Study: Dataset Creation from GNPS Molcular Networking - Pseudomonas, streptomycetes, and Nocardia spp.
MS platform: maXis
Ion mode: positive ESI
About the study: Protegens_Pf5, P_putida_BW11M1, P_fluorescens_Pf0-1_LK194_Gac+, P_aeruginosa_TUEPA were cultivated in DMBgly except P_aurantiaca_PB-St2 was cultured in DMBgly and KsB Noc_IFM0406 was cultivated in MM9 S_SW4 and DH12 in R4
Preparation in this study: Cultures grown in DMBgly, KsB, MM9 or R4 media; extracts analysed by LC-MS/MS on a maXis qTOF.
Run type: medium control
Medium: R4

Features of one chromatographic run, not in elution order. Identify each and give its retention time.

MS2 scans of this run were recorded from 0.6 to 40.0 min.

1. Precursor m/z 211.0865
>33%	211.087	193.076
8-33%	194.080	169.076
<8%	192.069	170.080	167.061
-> Ion formula C13H11N2O+; adduct and structure open. RT = 17.25 min.
Peak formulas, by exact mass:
  m/z 167.061 C11H7N2+ (C2H4O lost)
  m/z 169.076 C11H9N2+ (C2H2O lost)
  m/z 193.076 C13H9N2+ (H2O lost)
  m/z 211.087 C13H11N2O+ (precursor)

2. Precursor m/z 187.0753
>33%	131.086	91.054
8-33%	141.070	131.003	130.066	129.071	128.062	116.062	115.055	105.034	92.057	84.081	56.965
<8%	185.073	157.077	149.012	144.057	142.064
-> Formula only (level 4): ion C12H11O2+; adduct uncertain. RT = 15.30 min.
Peak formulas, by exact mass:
  m/z 91.054 C7H7+ (C5H4O2 lost)
  m/z 105.034 C7H5O+ (C5H6O lost)
  m/z 115.055 C9H7+ (C3H4O2 lost)
  m/z 116.062 C9H8+•
  m/z 128.062 C10H8+•
  m/z 129.071 C10H9+ (C2H2O2 lost)
  m/z 131.086 C10H11+ (C2O2 lost)
  m/z 141.070 C11H9+ (CH2O2 lost)

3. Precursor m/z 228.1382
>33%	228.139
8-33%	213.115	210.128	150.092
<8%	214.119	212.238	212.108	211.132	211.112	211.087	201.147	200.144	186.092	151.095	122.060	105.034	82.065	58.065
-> C15H18NO+; most likely C15H17NO as [M+H]+. No structure assigned. RT = 17.33 min.
Peak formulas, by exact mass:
  m/z 58.065 C3H8N+
  m/z 82.065 C5H8N+
  m/z 105.034 C7H5O+
  m/z 122.060 C7H8NO+
  m/z 150.092 C9H12NO+ (C6H6 lost)
  m/z 186.092 C12H12NO+ (C3H6 lost)
  m/z 200.144 C14H18N+ (CO lost)
  m/z 210.128 C15H16N+ (H2O lost)
  m/z 211.112 C15H15O+ (NH3 lost)
  m/z 212.108 C14H14NO+ (CH4 lost)
  m/z 213.115 C14H15NO+•
  m/z 228.139 C15H18NO+ (precursor)

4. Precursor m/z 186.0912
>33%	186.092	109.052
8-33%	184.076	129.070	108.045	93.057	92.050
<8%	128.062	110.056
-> C12H11NO, [M+H]+: 4-Hydroxydiphenylamine or an isomer (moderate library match). Oc1ccc(Nc2ccccc2)cc1. RT = 16.54 min.
Peak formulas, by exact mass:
  m/z 92.050 C6H6N+ (C6H6O lost)
  m/z 108.045 C6H6NO+ (C6H6 lost)
  m/z 109.052 C6H7NO+•
  m/z 186.092 C12H12NO+ (precursor)

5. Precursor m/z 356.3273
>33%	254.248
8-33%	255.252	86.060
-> C20H42N3O2+; most likely C20H41N3O2 as [M+H]+. No structure assigned. RT = 17.10 min.
Peak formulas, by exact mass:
  m/z 86.060 C4H8NO+
  m/z 254.248 C16H32NO+

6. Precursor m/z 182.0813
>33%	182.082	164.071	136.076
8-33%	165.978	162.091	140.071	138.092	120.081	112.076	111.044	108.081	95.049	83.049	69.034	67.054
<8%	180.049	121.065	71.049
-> C9H12NO3+; most likely C9H11NO3 as [M+H]+. No structure assigned. RT = 15.05 min.
Peak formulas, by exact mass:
  m/z 67.054 C5H7+
  m/z 69.034 C4H5O+
  m/z 71.049 C4H7O+
  m/z 83.049 C5H7O+ (C4H5NO2 lost)
  m/z 95.049 C6H7O+ (C3H5NO2 lost)
  m/z 108.081 C7H10N+ (C2H2O3 lost)
  m/z 111.044 C6H7O2+ (C3H5NO lost)
  m/z 112.076 C6H10NO+ (C3H2O2 lost)
  m/z 120.081 C8H10N+ (CH2O3 lost)
  m/z 121.065 C8H9O+ (CH3NO2 lost)
  m/z 136.076 C8H10NO+ (CH2O2 lost)
  m/z 138.092 C8H12NO+ (CO2 lost)
  m/z 140.071 C7H10NO2+ (C2H2O lost)
  m/z 164.071 C9H10NO2+ (H2O lost)
  m/z 182.082 C9H12NO3+ (precursor)

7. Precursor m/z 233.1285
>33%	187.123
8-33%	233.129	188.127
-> C13H17N2O2+; most likely C13H16N2O2 as [M+H]+. No structure assigned. Class: Carboxylic acids and derivatives. RT = 14.61 min.
Chance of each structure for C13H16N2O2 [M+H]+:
  CC(C)C(Nc1c[nH]c2ccccc12)C(=O)O (in silico): 0.17
  none of these: 0.83
Peak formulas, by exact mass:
  m/z 187.123 C12H15N2+ (CH2O2 lost)
  m/z 233.129 C13H17N2O2+ (precursor)

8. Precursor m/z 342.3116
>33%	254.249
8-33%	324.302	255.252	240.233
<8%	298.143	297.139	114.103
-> C19H40N3O2+; most likely C19H39N3O2 as [M+H]+. No structure assigned. RT = 16.61 min.
Peak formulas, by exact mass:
  m/z 114.103 C5H12N3+
  m/z 240.233 C15H30NO+
  m/z 254.249 C16H32NO+ (C3H8N2O lost)
  m/z 324.302 C19H38N3O+ (H2O lost)

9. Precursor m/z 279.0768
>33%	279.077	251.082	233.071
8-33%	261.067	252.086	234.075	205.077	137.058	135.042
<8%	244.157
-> C16H11N2O3+; most likely C16H10N2O3 as [M+H]+. No structure assigned. RT = 16.72 min.
Chance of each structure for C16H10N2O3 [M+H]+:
  1-(furan-3-yl)-9H-pyrido[3,4-b]indole-3-carboxylic acid, O=C(O)c1cc2c([nH]c3ccccc32)c(-c2ccoc2)n1: 0.16
  Dehydroxymethylflazine, O=C(O)c1cc2c([nH]c3ccccc32)c(-c2ccco2)n1: 0.15
  none of these: 0.69
Peak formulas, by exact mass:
  m/z 205.077 C14H9N2+ (C2H2O3 lost)
  m/z 233.071 C15H9N2O+ (CH2O2 lost)
  m/z 251.082 C15H11N2O2+ (CO lost)
  m/z 261.067 C16H9N2O2+ (H2O lost)
  m/z 279.077 C16H11N2O3+ (precursor)

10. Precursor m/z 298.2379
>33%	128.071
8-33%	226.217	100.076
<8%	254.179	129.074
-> C17H32NO3+; most likely C17H31NO3 as [M+H]+. No structure assigned. RT = 15.62 min.
Peak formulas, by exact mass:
  m/z 100.076 C5H10NO+
  m/z 128.071 C6H10NO2+
  m/z 226.217 C14H28NO+ (C3H4O2 lost)

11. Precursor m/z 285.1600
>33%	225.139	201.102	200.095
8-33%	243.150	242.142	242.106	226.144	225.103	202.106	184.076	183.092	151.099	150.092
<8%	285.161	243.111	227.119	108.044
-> C17H21N2O2+; most likely C17H20N2O2 as [M+H]+. No structure assigned. RT = 17.46 min.
Peak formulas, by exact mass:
  m/z 108.044 C6H6NO+
  m/z 150.092 C9H12NO+
  m/z 183.092 C12H11N2+
  m/z 184.076 C12H10NO+
  m/z 200.095 C12H12N2O+•
  m/z 201.102 C12H13N2O+ (C5H8O lost)
  m/z 225.103 C14H13N2O+ (C3H8O lost)
  m/z 225.139 C15H17N2+ (C2H4O2 lost)
  m/z 227.119 C14H15N2O+ (C3H6O lost)
  m/z 242.106 C14H14N2O2+•
  m/z 242.142 C15H18N2O+•
  m/z 243.150 C15H19N2O+ (C2H2O lost)
  m/z 285.161 C17H21N2O2+ (precursor)

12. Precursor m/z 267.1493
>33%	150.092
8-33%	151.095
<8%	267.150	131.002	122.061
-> Ion formula C17H19N2O+; adduct and structure open. RT = 16.87 min.
Peak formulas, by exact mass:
  m/z 122.061 C7H8NO+
  m/z 150.092 C9H12NO+
  m/z 267.150 C17H19N2O+ (precursor)

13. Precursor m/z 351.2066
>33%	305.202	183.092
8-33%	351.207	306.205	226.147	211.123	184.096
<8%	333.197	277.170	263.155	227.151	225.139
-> C22H27N2O2+; most likely C22H26N2O2 as [M+H]+. No structure assigned. RT = 16.48 min.
Peak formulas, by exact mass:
  m/z 183.092 C12H11N2+
  m/z 211.123 C14H15N2+
  m/z 225.139 C15H17N2+
  m/z 226.147 C15H18N2+•
  m/z 263.155 C18H19N2+ (C4H8O2 lost)
  m/z 277.170 C19H21N2+ (C3H6O2 lost)
  m/z 305.202 C21H25N2+ (CH2O2 lost)
  m/z 333.197 C22H25N2O+ (H2O lost)
  m/z 351.207 C22H27N2O2+ (precursor)

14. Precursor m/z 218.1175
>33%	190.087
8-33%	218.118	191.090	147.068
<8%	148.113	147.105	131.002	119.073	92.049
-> C13H16NO2+; most likely C13H15NO2 as [M+H]+. No structure assigned. RT = 17.62 min.
Peak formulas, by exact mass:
  m/z 92.049 C6H6N+
  m/z 147.068 C9H9NO+•
  m/z 148.113 C10H14N+ (C3H2O2 lost)
  m/z 190.087 C11H12NO2+ (C2H4 lost)
  m/z 218.118 C13H16NO2+ (precursor)

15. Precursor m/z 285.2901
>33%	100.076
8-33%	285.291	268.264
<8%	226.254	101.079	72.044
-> C17H37N2O+; most likely C17H36N2O as [M+H]+. No structure assigned. Class: Carboxylic acids and derivatives. RT = 15.97 min.
Chance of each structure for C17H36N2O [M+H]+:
  CCCCCCCCCCCCNCCCNC(C)=O (in silico): 0.21
  CCCCCCCCCCCNCCCCNC(C)=O: 0.07
  none of these: 0.72
Peak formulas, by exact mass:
  m/z 72.044 C3H6NO+
  m/z 100.076 C5H10NO+
  m/z 226.254 C15H32N+ (C2H5NO lost)
  m/z 268.264 C17H34NO+ (NH3 lost)
  m/z 285.291 C17H37N2O+ (precursor)

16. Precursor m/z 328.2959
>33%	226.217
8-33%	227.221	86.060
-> C18H38N3O2+; most likely C18H37N3O2 as [M+H]+. No structure assigned. RT = 14.94 min.
Chance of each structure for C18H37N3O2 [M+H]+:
  CCCCCCCCCCCC(=O)NCCNCCNC(C)=O (in silico): 0.20
  none of these: 0.80
Peak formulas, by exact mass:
  m/z 86.060 C4H8NO+
  m/z 226.217 C14H28NO+

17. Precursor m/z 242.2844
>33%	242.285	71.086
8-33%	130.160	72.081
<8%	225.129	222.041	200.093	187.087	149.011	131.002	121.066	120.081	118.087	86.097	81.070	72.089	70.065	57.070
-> Ion formula C16H36N+; adduct and structure open. Class: Organonitrogen compounds. RT = 17.74 min.
Peak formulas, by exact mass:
  m/z 57.070 C4H9+
  m/z 71.086 C5H11+
  m/z 72.081 C4H10N+
  m/z 86.097 C5H12N+
  m/z 130.160 C8H20N+
  m/z 242.285 C16H36N+ (precursor)

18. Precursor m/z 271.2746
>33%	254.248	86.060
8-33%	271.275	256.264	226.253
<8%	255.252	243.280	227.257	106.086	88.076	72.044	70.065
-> Ion formula C16H35N2O+; adduct and structure open. RT = 15.69 min.
Peak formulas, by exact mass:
  m/z 70.065 C4H8N+
  m/z 72.044 C3H6NO+
  m/z 86.060 C4H8NO+
  m/z 88.076 C4H10NO+
  m/z 226.253 C15H32N+ (CH3NO lost)
  m/z 243.280 C15H35N2+ (CO lost)
  m/z 254.248 C16H32NO+ (NH3 lost)
  m/z 271.275 C16H35N2O+ (precursor)

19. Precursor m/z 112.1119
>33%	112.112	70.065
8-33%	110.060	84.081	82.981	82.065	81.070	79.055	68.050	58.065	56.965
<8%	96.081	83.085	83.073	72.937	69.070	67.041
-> C7H14N+; most likely C7H13N as [M+H]+. No structure assigned. RT = 16.12 min.
Peak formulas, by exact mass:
  m/z 58.065 C3H8N+ (C4H6 lost)
  m/z 68.050 C4H6N+ (C3H8 lost)
  m/z 69.070 C5H9+ (C2H5N lost)
  m/z 70.065 C4H8N+ (C3H6 lost)
  m/z 81.070 C6H9+ (CH5N lost)
  m/z 82.065 C5H8N+ (C2H6 lost)
  m/z 83.085 C6H11+ (CH3N lost)
  m/z 84.081 C5H10N+ (C2H4 lost)
  m/z 96.081 C6H10N+ (CH4 lost)
  m/z 112.112 C7H14N+ (precursor)

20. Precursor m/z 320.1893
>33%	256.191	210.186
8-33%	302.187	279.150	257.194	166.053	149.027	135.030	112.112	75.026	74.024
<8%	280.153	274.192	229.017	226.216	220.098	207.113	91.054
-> C15H30NO4S+; most likely C15H29NO4S as [M+H]+. No structure assigned. Class: Carboxylic acids and derivatives. RT = 15.38 min.
Peak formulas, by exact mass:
  m/z 74.024 C2H4NO2+
  m/z 75.026 C3H7S+
  m/z 91.054 C7H7+
  m/z 112.112 C7H14N+
  m/z 149.027 C5H9O3S+
  m/z 166.053 C5H12NO3S+
  m/z 210.186 C13H24NO+
  m/z 226.216 C14H28NO+ (CH2O3S lost)
  m/z 256.191 C14H26NO3+ (CH4OS lost)

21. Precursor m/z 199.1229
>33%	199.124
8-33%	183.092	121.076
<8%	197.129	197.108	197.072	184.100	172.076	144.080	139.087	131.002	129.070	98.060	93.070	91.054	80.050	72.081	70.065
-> C13H15N2+; most likely C13H14N2 as [M+H]+. No structure assigned. RT = 16.67 min.
Chance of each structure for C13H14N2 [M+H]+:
  3-benzyl-2,5-dimethylpyrazine, Cc1cnc(C)c(Cc2ccccc2)n1: 0.07
  2-benzyl-3,5-dimethylpyrazine, Cc1cnc(Cc2ccccc2)c(C)n1: 0.05
  5-benzyl-2,3-dimethylpyrazine, Cc1ncc(Cc2ccccc2)nc1C: 0.04
  none of these: 0.84
Peak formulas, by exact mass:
  m/z 70.065 C4H8N+
  m/z 72.081 C4H10N+
  m/z 80.050 C5H6N+
  m/z 91.054 C7H7+
  m/z 93.070 C7H9+
  m/z 121.076 C7H9N2+ (C6H6 lost)
  m/z 129.070 C10H9+ (C3H6N2 lost)
  m/z 144.080 C10H10N+ (C3H5N lost)
  m/z 183.092 C12H11N2+ (CH4 lost)
  m/z 184.100 C12H12N2+•
  m/z 199.124 C13H15N2+ (precursor)

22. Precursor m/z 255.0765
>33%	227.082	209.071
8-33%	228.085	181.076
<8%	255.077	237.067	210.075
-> C14H11N2O3+; most likely C14H10N2O3 as [M+H]+. No structure assigned. RT = 15.66 min.
Chance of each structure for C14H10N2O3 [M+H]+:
  9H-Pyrido(3,4-b)indole-3-carboxylic acid, 1-acetyl-, CC(=O)c1nc(C(=O)O)cc2c1[nH]c1ccccc12: 0.15
  O=C(O)c1cc2c([nH]c3ccccc32)c(C=CO)n1 (in silico): 0.10
  none of these: 0.75
Peak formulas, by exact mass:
  m/z 181.076 C12H9N2+ (C2H2O3 lost)
  m/z 209.071 C13H9N2O+ (CH2O2 lost)
  m/z 227.082 C13H11N2O2+ (CO lost)
  m/z 237.067 C14H9N2O2+ (H2O lost)
  m/z 255.077 C14H11N2O3+ (precursor)

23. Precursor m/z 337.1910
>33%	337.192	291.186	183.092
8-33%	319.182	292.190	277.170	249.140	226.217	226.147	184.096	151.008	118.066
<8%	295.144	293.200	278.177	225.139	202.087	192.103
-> Ion formula C21H25N2O2+; adduct and structure open. RT = 15.10 min.
Peak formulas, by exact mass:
  m/z 118.066 C8H8N+
  m/z 183.092 C12H11N2+
  m/z 192.103 C11H14NO2+
  m/z 202.087 C12H12NO2+
  m/z 225.139 C15H17N2+
  m/z 226.147 C15H18N2+•
  m/z 249.140 C17H17N2+ (C4H8O2 lost)
  m/z 277.170 C19H21N2+ (C2H4O2 lost)
  m/z 291.186 C20H23N2+ (CH2O2 lost)
  m/z 293.200 C20H25N2+ (CO2 lost)
  m/z 295.144 C18H19N2O2+ (C3H6 lost)
  m/z 319.182 C21H23N2O+ (H2O lost)
  m/z 337.192 C21H25N2O2+ (precursor)
